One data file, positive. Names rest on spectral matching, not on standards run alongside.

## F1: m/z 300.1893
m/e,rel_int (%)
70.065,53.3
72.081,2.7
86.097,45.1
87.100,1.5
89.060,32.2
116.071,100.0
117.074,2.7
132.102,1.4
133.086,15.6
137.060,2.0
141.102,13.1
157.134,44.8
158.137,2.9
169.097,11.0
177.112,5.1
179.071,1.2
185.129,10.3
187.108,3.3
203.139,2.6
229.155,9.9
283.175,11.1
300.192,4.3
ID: Ion C14H26N3O4+, likely [M+H]+ of C14H25N3O4; structure open. Class: Carboxylic acids and derivatives. Retention time: 1.4 min.
Annotated peaks: 70.065 C4H8N+; 86.097 C5H12N+; 116.071 C5H10NO2+; 141.102 C7H13N2O+; 157.134 C8H17N2O+; 169.097 C8H13N2O2+; 185.129 C9H17N2O2+; 229.155 C11H21N2O3+ loss of C3H5NO; 300.192 precursor
Candidates for C14H25N3O4 [M+H]+, with the chance of each: Ala-Ile-Pro, CCC(C)C(NC(=O)C(C)N)C(=O)N1CCCC1C(=O)O 0.50; Ala-Leu-Pro, CC(C)CC(NC(=O)C(C)N)C(=O)N1CCCC1C(=O)O 0.04; Leu-Ala-Pro, CC(C)CC(N)C(=O)NC(C)C(=O)N1CCCC1C(=O)O 0.03; none of these 0.43

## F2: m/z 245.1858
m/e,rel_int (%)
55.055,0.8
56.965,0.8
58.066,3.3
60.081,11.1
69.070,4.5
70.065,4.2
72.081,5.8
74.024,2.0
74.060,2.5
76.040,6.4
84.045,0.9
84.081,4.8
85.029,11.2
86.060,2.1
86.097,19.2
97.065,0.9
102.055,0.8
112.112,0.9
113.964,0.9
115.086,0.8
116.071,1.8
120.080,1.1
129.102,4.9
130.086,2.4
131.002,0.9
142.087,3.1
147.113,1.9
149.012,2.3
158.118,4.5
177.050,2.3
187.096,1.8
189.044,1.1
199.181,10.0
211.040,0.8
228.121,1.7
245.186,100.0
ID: Composition C12H25N2O3+; not identified further. Retention time: 1.3 min.
Annotated peaks: 55.055 C4H7+; 58.066 C3H8N+; 60.081 C3H10N+; 69.070 C5H9+; 70.065 C4H8N+; 72.081 C4H10N+; 74.024 C2H4NO2+; 74.060 C3H8NO+; 76.040 C2H6NO2+; 84.045 C4H6NO+; 84.081 C5H10N+; 85.029 C4H5O2+; 86.060 C4H8NO+; 86.097 C5H12N+; 97.065 C6H9O+; 102.055 C4H8NO2+; 112.112 C7H14N+; 116.071 C5H10NO2+; 120.080 C8H10N+; 129.102 C6H13N2O+; 130.086 C6H12NO2+; 142.087 C7H12NO2+; 147.113 C6H15N2O2+ loss of C6H10O; 158.118 C8H16NO2+ loss of C4H9NO; 199.181 C11H23N2O+ loss of CH2O2; 245.186 precursor

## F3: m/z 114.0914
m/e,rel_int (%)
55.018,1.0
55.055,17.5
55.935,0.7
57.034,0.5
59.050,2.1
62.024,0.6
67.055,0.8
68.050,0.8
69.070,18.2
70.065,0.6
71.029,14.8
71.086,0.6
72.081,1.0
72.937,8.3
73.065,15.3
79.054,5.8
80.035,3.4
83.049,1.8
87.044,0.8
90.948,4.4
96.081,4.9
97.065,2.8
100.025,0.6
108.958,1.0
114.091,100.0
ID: Composition C6H12NO+; not identified further. Retention time: 1.4 min.
Annotated peaks: 55.018 C3H3O+ loss of C3H9N; 55.055 C4H7+ loss of C2H5NO; 59.050 C3H7O+ loss of C3H5N; 67.055 C5H7+ loss of CH5NO; 68.050 C4H6N+ loss of C2H6O; 69.070 C5H9+ loss of CH3NO; 72.081 C4H10N+ loss of C2H2O; 73.065 C4H9O+ loss of C2H3N; 79.054 C6H7+ loss of H2O + NH3; 83.049 C5H7O+ loss of CH5N; 96.081 C6H10N+ loss of H2O; 97.065 C6H9O+ loss of NH3; 114.091 precursor
Candidates, with the chance of each: Caprolactam, OC1=NCCCCC1 as [M+H]+ 0.24; Aminocaproic acid, NCCCCCC(=O)O as [M+H-H2O]+ 0.10; none of these 0.66

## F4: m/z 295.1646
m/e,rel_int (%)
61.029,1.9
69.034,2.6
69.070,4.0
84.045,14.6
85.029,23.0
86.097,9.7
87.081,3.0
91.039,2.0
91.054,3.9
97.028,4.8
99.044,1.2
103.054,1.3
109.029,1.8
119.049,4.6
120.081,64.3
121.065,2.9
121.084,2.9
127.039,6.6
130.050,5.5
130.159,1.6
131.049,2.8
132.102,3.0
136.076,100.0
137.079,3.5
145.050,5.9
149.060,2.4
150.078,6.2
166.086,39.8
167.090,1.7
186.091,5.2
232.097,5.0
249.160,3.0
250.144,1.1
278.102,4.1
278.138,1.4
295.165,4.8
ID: Level 3: C15H22N2O4 | [M+H]+ | H-Tyr-Leu-OH or isomer | CC(C)CC(NC(=O)C(N)Cc1ccc(O)cc1)C(=O)O. Belongs to Organic acids and derivatives / Carboxylic acids and derivatives. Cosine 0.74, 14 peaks. Retention time: 1.4 min.
Annotated peaks: 84.045 C4H6NO+; 86.097 C5H12N+; 91.054 C7H7+; 119.049 C8H7O+; 120.081 C8H10N+; 121.065 C8H9O+; 132.102 C6H14NO2+; 136.076 C8H10NO+; 166.086 C9H12NO2+; 249.160 C14H21N2O2+ loss of CH2O2; 250.144 C14H20NO3+ loss of CH3NO; 278.138 C15H20NO4+ loss of NH3; 295.165 precursor

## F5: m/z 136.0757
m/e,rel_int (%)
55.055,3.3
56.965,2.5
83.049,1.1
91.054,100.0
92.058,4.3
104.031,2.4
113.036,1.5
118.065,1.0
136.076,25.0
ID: Composition C8H10NO+; not identified further. May be an in-source fragment. Retention time: 1.5 min.
Annotated peaks: 91.054 C7H7+ loss of CH3NO; 136.076 precursor

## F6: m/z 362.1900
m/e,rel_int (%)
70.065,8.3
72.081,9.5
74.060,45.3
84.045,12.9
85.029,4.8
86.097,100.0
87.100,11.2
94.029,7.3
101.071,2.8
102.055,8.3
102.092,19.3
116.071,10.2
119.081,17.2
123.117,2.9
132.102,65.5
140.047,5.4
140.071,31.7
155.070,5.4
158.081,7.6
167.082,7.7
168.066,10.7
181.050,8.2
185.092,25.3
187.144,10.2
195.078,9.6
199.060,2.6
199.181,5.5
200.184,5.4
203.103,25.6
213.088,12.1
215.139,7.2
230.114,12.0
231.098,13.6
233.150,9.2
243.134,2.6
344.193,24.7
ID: Ion C15H28N3O7+, likely [M+H]+ of C15H27N3O7; structure open. Retention time: 1.0 min.
Annotated peaks: 70.065 C4H8N+; 72.081 C4H10N+; 74.060 C3H8NO+; 84.045 C4H6NO+; 85.029 C4H5O2+; 86.097 C5H12N+; 94.029 C5H4NO+; 102.055 C4H8NO2+; 102.092 C5H12NO+; 116.071 C5H10NO2+; 119.081 C4H11N2O2+; 132.102 C6H14NO2+; 140.071 C7H10NO2+; 155.070 C8H11O3+; 158.081 C7H12NO3+; 167.082 C8H11N2O2+; 168.066 C8H10NO3+; 181.050 C9H9O4+; 185.092 C8H13N2O3+; 187.144 C9H19N2O2+; 199.181 C11H23N2O+; 203.103 C8H15N2O4+; 213.088 C9H13N2O4+; 215.139 C10H19N2O3+; 230.114 C9H16N3O4+; 231.098 C9H15N2O5+; 233.150 C10H21N2O4+

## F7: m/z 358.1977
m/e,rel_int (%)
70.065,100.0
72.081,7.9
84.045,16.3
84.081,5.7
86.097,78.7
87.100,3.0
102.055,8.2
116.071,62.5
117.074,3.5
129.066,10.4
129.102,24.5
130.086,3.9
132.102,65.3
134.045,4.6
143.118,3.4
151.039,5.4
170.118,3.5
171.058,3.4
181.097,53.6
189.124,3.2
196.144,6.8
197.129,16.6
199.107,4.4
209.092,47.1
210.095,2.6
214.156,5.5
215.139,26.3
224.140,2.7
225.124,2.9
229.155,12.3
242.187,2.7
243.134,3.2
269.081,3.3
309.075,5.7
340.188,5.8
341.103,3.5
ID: Ion C16H28N3O6+, likely [M+H]+ of C16H27N3O6; structure open. Retention time: 1.4 min.
Annotated peaks: 70.065 C4H8N+; 72.081 C4H10N+; 84.045 C4H6NO+; 84.081 C5H10N+; 86.097 C5H12N+; 102.055 C4H8NO2+; 116.071 C5H10NO2+; 129.066 C5H9N2O2+; 129.102 C6H13N2O+; 132.102 C6H14NO2+; 134.045 C4H8NO4+; 151.039 C8H7O3+; 181.097 C9H13N2O2+; 196.144 C10H18N3O+; 197.129 C10H17N2O2+; 199.107 C9H15N2O3+; 209.092 C10H13N2O3+; 214.156 C10H20N3O2+; 215.139 C10H19N2O3+; 229.155 C11H21N2O3+; 340.188 C16H26N3O5+ loss of H2O
Candidates for C16H27N3O6 [M+H]+, with the chance of each: Glu-Pro-Ile, CCC(C)C(NC(=O)C1CCCN1C(=O)C(N)CCC(=O)O)C(=O)O 0.15; Glu-Pro-Leu, CC(C)CC(NC(=O)C1CCCN1C(=O)C(N)CCC(=O)O)C(=O)O 0.08; Glu-Ile-Pro, CCC(C)C(NC(=O)C(N)CCC(=O)O)C(=O)N1CCCC1C(=O)O 0.06; none of these 0.71

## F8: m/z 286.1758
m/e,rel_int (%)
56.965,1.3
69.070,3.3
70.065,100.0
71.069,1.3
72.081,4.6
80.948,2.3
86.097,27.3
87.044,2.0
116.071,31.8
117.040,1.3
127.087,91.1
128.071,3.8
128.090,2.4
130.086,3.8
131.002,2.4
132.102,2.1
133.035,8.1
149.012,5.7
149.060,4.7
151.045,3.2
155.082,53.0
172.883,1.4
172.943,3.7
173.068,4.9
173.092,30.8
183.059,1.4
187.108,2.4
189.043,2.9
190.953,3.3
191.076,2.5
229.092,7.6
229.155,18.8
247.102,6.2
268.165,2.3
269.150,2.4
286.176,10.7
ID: Ion C13H24N3O4+, likely [M+H]+ of C13H23N3O4; structure open. Retention time: 1.3 min.
Annotated peaks: 70.065 C4H8N+; 72.081 C4H10N+; 86.097 C5H12N+; 116.071 C5H10NO2+; 127.087 C6H11N2O+; 149.060 C9H9O2+; 155.082 C7H11N2O2+; 173.092 C7H13N2O3+; 229.155 C11H21N2O3+ loss of C2H3NO; 286.176 precursor
Candidates for C13H23N3O4 [M+H]+, with the chance of each: Gly-Pro-Ile, CCC(C)C(NC(=O)C1CCCN1C(=O)CN)C(=O)O 0.15; Gly-Pro-Leu, CC(C)CC(NC(=O)C1CCCN1C(=O)CN)C(=O)O 0.10; none of these 0.75

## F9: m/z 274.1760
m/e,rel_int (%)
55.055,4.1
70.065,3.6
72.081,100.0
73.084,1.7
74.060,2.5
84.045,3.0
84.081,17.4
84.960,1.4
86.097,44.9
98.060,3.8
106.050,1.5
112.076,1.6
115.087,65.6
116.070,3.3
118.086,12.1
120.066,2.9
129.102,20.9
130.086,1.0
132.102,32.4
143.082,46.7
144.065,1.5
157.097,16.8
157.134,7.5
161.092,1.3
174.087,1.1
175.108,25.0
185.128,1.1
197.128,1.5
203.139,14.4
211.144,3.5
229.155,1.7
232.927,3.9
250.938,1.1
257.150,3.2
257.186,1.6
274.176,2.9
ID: Ion C12H24N3O4+, likely [M+H]+ of C12H23N3O4; structure open. Retention time: 1.1 min.
Annotated peaks: 55.055 C4H7+; 72.081 C4H10N+; 84.081 C5H10N+; 86.097 C5H12N+; 115.087 C5H11N2O+; 118.086 C5H12NO2+; 129.102 C6H13N2O+; 132.102 C6H14NO2+; 143.082 C6H11N2O2+; 157.097 C7H13N2O2+; 157.134 C8H17N2O+; 175.108 C7H15N2O3+ loss of C5H9NO; 203.139 C9H19N2O3+ loss of C3H5NO; 274.176 precursor

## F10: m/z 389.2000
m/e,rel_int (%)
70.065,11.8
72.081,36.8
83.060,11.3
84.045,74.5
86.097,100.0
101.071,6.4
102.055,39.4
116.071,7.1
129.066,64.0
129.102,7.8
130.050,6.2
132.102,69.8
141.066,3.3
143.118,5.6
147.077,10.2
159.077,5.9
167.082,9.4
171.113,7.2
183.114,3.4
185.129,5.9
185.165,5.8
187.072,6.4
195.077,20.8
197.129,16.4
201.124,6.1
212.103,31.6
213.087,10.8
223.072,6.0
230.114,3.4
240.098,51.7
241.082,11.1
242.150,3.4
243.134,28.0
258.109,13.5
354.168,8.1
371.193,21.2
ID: Ion C16H29N4O7+, likely [M+H]+ of C16H28N4O7; structure open. Retention time: 1.0 min.
Annotated peaks: 70.065 C4H8N+; 72.081 C4H10N+; 83.060 C4H7N2+; 84.045 C4H6NO+; 86.097 C5H12N+; 101.071 C4H9N2O+; 102.055 C4H8NO2+; 116.071 C5H10NO2+; 129.066 C5H9N2O2+; 129.102 C6H13N2O+; 130.050 C5H8NO3+; 132.102 C6H14NO2+; 143.118 C7H15N2O+; 147.077 C5H11N2O3+; 159.077 C6H11N2O3+; 167.082 C8H11N2O2+; 171.113 C8H15N2O2+; 185.129 C9H17N2O2+; 185.165 C10H21N2O+; 187.072 C7H11N2O4+; 195.077 C9H11N2O3+; 197.129 C10H17N2O2+; 201.124 C9H17N2O3+; 212.103 C9H14N3O3+; 213.087 C9H13N2O4+; 240.098 C10H14N3O4+; 241.082 C10H13N2O5+; 243.134 C11H19N2O4+; 258.109 C10H16N3O5+; 354.168 C16H24N3O6+ loss of H2O + NH3; 371.193 C16H27N4O6+ loss of H2O
Candidates for C16H28N4O7 [M+H]+, with the chance of each: Gln-Glu-Ile, CCC(C)C(NC(=O)C(CCC(=O)O)NC(=O)C(N)CCC(N)=O)C(=O)O 0.06; Glu-Gln-Ile, CCC(C)C(NC(=O)C(CCC(N)=O)NC(=O)C(N)CCC(=O)O)C(=O)O 0.04; none of these 0.90

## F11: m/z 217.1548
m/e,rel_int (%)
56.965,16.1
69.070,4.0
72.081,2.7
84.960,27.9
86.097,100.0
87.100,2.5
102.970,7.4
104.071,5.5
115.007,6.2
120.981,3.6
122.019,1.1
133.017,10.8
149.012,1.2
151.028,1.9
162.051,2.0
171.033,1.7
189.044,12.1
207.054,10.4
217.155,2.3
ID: Ion C10H21N2O3+, likely [M+H]+ of C10H20N2O3; structure open. Class: Carboxylic acids and derivatives. Retention time: 1.2 min.
Annotated peaks: 69.070 C5H9+; 86.097 C5H12N+; 104.071 C4H10NO2+; 217.155 precursor

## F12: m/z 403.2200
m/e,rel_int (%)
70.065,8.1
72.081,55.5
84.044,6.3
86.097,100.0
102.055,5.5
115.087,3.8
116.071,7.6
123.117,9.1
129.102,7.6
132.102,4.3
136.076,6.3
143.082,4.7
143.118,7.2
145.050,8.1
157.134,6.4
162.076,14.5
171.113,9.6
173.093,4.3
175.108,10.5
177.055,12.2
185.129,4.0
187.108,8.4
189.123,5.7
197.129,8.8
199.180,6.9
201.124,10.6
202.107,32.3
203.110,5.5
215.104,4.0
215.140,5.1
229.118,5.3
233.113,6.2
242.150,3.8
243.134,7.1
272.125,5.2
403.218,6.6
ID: Ion C17H31N4O7+, likely [M+H]+ of C17H30N4O7; structure open. Retention time: 1.4 min.
Annotated peaks: 70.065 C4H8N+; 72.081 C4H10N+; 84.044 C4H6NO+; 86.097 C5H12N+; 102.055 C4H8NO2+; 116.071 C5H10NO2+; 123.117 C9H15+; 129.102 C6H13N2O+; 132.102 C6H14NO2+; 136.076 C8H10NO+; 143.082 C6H11N2O2+; 143.118 C7H15N2O+; 145.050 C6H9O4+; 157.134 C8H17N2O+; 162.076 C6H12NO4+; 171.113 C8H15N2O2+; 173.093 C7H13N2O3+; 175.108 C7H15N2O3+; 177.055 C10H9O3+; 187.108 C8H15N2O3+; 189.123 C8H17N2O3+; 197.129 C10H17N2O2+; 199.180 C11H23N2O+; 201.124 C9H17N2O3+; 202.107 C9H16NO4+; 215.140 C10H19N2O3+; 229.118 C10H17N2O4+; 233.113 C9H17N2O5+; 243.134 C11H19N2O4+; 272.125 C11H18N3O5+; 403.218 precursor

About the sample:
Source given for the study: environmental samples
MS platform: Q Exactive
Preparation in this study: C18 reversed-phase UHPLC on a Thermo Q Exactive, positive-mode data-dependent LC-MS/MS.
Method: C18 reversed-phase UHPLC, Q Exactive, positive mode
Title: EMP 500 Metabolomics
